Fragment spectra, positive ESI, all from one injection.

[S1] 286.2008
286.2010   236 "precursor"
227.1273   148 "C12H19O4+ loss of C3H9N"
144.1007   141 "C7H14NO2+ loss of C8H14O2"
97.1006   34
86.0315   49
85.0279   999 "C4H5O2+"
Annotation: The ion is C15H28NO4+. RT 212 s.

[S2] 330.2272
330.2277   388 "precursor"
328.2138   335
271.1515   46 "C14H23O5+ loss of C3H9N"
269.1408   70
253.1436   129 "C14H21O4+ loss of C3H11NO"
243.0861   38
169.1222   163 "C10H17O2+ loss of C7H15NO3"
167.1060   170 "C10H15O2+ loss of C7H17NO3"
157.0496   190 "C7H9O4+ loss of C10H23NO"
151.1134   44
149.0967   101
149.0583   87 "C9H9O2+ loss of C8H23NO3"
144.1006   163 "C7H14NO2+ loss of C10H18O3"
141.1269   689 "C9H17O+ loss of C8H15NO4"
133.1011   71 "C10H13+ loss of C7H19NO5"
131.0818   45
127.0746   57 "C7H11O2+"
125.0945   163
123.1159   48 "C9H15+"
121.1009   54 "C9H13+"
109.1004   91 "C8H13+"
107.0846   95 "C8H11+"
107.0463   39
99.0822   50
97.0994   65
85.0281   999 "C4H5O2+"
81.0684   177
79.0550   73
Annotation: Lipid: CAR 10:1;O (C17H31NO5, [M+H]+). RT 213 s.

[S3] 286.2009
286.2011   160 "precursor"
227.1275   97 "C12H19O4+ loss of C3H9N"
144.1012   125 "C7H14NO2+ loss of C8H14O2"
86.0312   47
85.0280   999 "C4H5O2+"
Annotation: acylcarnitine; CAR 8:1; C15H27NO4; [M+H]+. RT 214 s.

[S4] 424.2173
304.0186   52
302.0223   136
233.1521   34
231.1599   45
213.1467   72 "C12H21O3+"
207.0906   60
195.1375   242 "C12H19O2+"
177.1271   155 "C12H17O+"
167.1420   203 "C11H19O+"
159.1170   84 "C12H15+"
150.1348   160
149.1316   999 "C11H17+"
141.0183   166 "C6H5O4+"
139.0740   60 "C8H11O2+"
137.0577   51
135.1153   129 "C10H15+"
135.0811   42
133.1006   36
123.1155   39
121.1004   68 "C9H13+"
113.0957   39
111.0800   35
111.0440   63 "C6H7O2+"
107.0848   92 "C8H11+"
99.0797   109 "C6H11O+"
95.0856   33
93.0691   141 "C7H9+"
81.0691   52 "C6H9+"
Annotation: Likely formula C18H30O10 ([M+NH4]+, ion C18H34NO10+). RT 214 s.

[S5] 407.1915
405.2610   100
304.0339   95
302.0217   165
286.0256   213
235.0955   106
233.1158   88
208.0961   71
207.0915   767
195.1375   413 "C12H19O2+"
177.1269   279 "C12H17O+"
167.1426   88 "C11H19O+"
159.0285   77 "C6H7O5+"
153.1259   89 "C10H17O+"
151.1115   94 "C10H15O+"
149.1316   614 "C11H17+"
141.0174   271 "C6H5O4+"
139.0758   130
136.1176   112
135.1160   999 "C10H15+"
133.1009   146 "C10H13+"
125.0589   156 "C7H9O2+"
121.0632   73
113.0231   125 "C5H5O3+"
107.0857   113 "C8H11+"
99.0789   82
93.0697   254 "C7H9+"
83.0497   93 "C5H7O+"
79.0547   98 "C6H7+"
Annotation: Likely formula C18H30O10 ([M+H]+, ion C18H31O10+). RT 215 s.

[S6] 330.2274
330.2265   300 "precursor"
271.1499   34
253.1430   122 "C14H21O4+ loss of C3H11NO"
169.1217   40 "C10H17O2+ loss of C7H15NO3"
157.0480   107 "C7H9O4+ loss of C10H23NO"
151.1110   39
149.0573   49
144.1007   115 "C7H14NO2+ loss of C10H18O3"
141.1272   264 "C9H17O+ loss of C8H15NO4"
133.1010   42 "C10H13+ loss of C7H19NO5"
123.1165   100 "C9H15+"
109.0998   87 "C8H13+"
95.0839   39
86.0311   37
85.0281   999 "C4H5O2+"
81.0706   42
Annotation: [M+H]+ of CAR 10:1;O, C17H31NO5 (rule-based lipid annotation). RT 216 s.

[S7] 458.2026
281.1729   47 "C16H25O4+ loss of C5H7NO6"
265.1414   84 "C15H21O4+ loss of C6H11NO6"
248.1360   43
247.1325   274 "C15H19O3+"
208.0962   34
207.0904   153
175.0744   34
152.0792   102
151.0745   999 "C9H11O2+"
141.0176   61 "C6H5O4+"
Annotation: Likely formula C21H28O10 ([M+NH4]+, ion C21H32NO10+). RT 218 s.
Chance of each structure for C21H28O10 [M+NH4]+: 45% gamma-CEHC glucuronide, Cc1c(OC2OC(C(=O)O)C(O)C(O)C2O)cc2c(c1C)OC(C)(CCC(=O)O)CC2 | 55% not listed

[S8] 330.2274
330.2260   198 "precursor"
328.2141   199
255.2145   73
255.1549   98
215.1416   56 "C15H19O+ loss of C2H13NO4"
187.1126   67
175.1130   81
153.1302   78
151.1083   68
149.0600   139
147.1155   106 "C11H15+ loss of C6H17NO5"
144.1003   165 "C7H14NO2+ loss of C10H18O3"
141.1254   113
135.1176   69
135.0785   56
133.1020   130
130.0476   72
126.0967   80
125.0951   999 "C8H13O+"
123.1174   109
114.1265   115 "C7H16N+"
111.0805   65 "C7H11O+"
109.1007   85 "C8H13+"
107.0844   205 "C8H11+"
95.0822   105
93.0698   92 "C7H9+"
85.0274   679 "C4H5O2+"
81.0681   133
Annotation: Fragments are those of a acylcarnitine. Mass fits CAR 10:1;O, C17H31NO5, as [M+H]+. The places of the oxygens and of any double bond are not determined. RT 221 s.

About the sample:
Organism: Homo sapiens
Instrument: maXis
Study design: Human urine from 10 individuals was aliquoted in biological triplicates and stored under five different conditions. The study compares how storage method affects the urine metabolome.
Treatment: flash freeze
Material: urine
Dataset: Urine Storage Study 5.16.22
